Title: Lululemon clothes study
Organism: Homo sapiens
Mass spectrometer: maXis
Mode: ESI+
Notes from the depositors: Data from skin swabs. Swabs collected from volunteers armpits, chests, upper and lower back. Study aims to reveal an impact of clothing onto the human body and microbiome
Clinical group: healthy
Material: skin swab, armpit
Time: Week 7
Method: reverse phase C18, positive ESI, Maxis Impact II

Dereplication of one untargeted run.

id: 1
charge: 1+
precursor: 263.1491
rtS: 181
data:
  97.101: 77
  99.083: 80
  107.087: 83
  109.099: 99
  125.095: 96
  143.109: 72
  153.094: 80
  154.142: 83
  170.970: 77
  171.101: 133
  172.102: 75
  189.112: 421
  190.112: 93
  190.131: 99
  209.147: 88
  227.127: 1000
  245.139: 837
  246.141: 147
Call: Ion C12H23O6+, likely [M+H]+ of C12H22O6; structure open. Class: Hydroxy acids and derivatives. Estimated probability 0.95.
Fragment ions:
245.139: C12H21O5+ (H2O lost)
227.127: C12H19O4+ (2 H2O lost)
189.112: C9H17O4+ (C3H6O2 lost)
171.101: C9H15O3+ (C3H8O3 lost)
125.095: C8H13O+
107.087: C8H11+
97.101: C7H13+

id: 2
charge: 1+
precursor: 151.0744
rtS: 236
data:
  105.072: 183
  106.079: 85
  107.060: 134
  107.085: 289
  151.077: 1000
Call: Ion C9H11O2+, likely [M+H]+ of C9H10O2; structure open. Estimated probability 0.93.
Fragment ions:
151.077: C9H11O2+ precursor
107.085: C8H11+ (CO2 lost)
Chance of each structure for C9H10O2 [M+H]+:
Hydrocinnamic acid, O=C(O)CCc1ccccc1: 0.36
C=C1C(=O)OC2CC=C(C)C12: 0.04
other: 0.60

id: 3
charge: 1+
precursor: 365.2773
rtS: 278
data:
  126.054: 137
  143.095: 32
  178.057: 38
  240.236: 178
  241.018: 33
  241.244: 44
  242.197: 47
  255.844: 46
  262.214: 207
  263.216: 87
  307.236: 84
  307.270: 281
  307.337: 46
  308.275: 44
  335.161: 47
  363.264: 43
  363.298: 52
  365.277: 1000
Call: Lauramidopropyl betaine, CCCCCCCCCCCC(=O)NCCC[N+](C)(C)CC(=O)[O-] or a close isomer (C19H38N2O3, [M+Na]+). Estimated probability 1.00.
Fragment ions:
365.277: C19H38N2NaO3+ precursor
307.270: C17H36N2NaO+ (C2H2O2 lost)
Chance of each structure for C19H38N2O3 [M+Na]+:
Lauramidopropyl betaine, CCCCCCCCCCCC(=O)NCCC[N+](C)(C)CC(=O)[O-]: 1.00
other: 0.00

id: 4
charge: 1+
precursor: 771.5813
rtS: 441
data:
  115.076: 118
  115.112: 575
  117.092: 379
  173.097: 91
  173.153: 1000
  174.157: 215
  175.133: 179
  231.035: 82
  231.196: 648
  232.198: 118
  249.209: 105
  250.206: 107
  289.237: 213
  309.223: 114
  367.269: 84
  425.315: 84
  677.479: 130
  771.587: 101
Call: Ion C40H83O13+, likely [M+H]+ of C40H82O13; structure open. Class: Organooxygen compounds. Estimated probability 0.92.
Fragment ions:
771.587: C40H83O13+ precursor
425.315: C21H45O8+
367.269: C18H39O7+
309.223: C22H29O+
289.237: C16H33O4+
249.209: C13H29O4+
231.196: C13H27O3+
231.035: C5H11O10+
175.133: C9H19O3+
173.153: C10H21O2+
173.097: C12H13O+
117.092: C6H13O2+
115.112: C7H15O+
115.076: C6H11O2+
Chance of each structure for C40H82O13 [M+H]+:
CCCCOC(C)COC(C)COC(C)COC(C)COC(C)COC(C)COC(C)COC(C)COC(C)COC(C)COC(C)COC(C)CO: 0.13
CCCCOCC(C)OCC(C)OCC(C)OCC(C)OCC(C)OCC(C)OCC(C)OCC(C)OCC(C)OCC(C)OCC(C)OCC(C)O: 0.13
other: 0.74

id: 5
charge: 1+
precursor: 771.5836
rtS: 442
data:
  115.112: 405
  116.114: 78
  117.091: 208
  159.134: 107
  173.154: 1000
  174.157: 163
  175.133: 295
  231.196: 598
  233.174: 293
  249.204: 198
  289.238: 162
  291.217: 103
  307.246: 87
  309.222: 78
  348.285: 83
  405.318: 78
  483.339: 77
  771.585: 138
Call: Ion C40H83O13+, likely [M+H]+ of C40H82O13; structure open. Class: Organooxygen compounds. Estimated probability 0.93.
Fragment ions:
771.585: C40H83O13+ precursor
309.222: C22H29O+
307.246: C16H35O5+
291.217: C15H31O5+
289.238: C16H33O4+
249.204: C13H29O4+
233.174: C12H25O4+
231.196: C13H27O3+
175.133: C9H19O3+
173.154: C10H21O2+
117.091: C6H13O2+
115.112: C7H15O+
Chance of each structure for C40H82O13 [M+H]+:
CCCCOC(C)COC(C)COC(C)COC(C)COC(C)COC(C)COC(C)COC(C)COC(C)COC(C)COC(C)COC(C)CO: 0.14
CCCCOCC(C)OCC(C)OCC(C)OCC(C)OCC(C)OCC(C)OCC(C)OCC(C)OCC(C)OCC(C)OCC(C)OCC(C)O: 0.13
other: 0.73

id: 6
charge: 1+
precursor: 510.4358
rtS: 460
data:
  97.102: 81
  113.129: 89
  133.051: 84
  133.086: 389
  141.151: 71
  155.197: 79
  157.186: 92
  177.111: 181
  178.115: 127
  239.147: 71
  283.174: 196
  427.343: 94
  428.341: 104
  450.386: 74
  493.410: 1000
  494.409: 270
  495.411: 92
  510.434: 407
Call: Composition C27H60NO7+; not identified further. Class: Organooxygen compounds. Estimated probability 0.99.
Fragment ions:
510.434: C27H60NO7+ precursor
494.409: C26H56NO7+ (CH4 lost)
493.410: C27H57O7+ (NH3 lost)
283.174: C12H27O7+
239.147: C10H23O6+
133.051: C5H9O4+
97.102: C7H13+
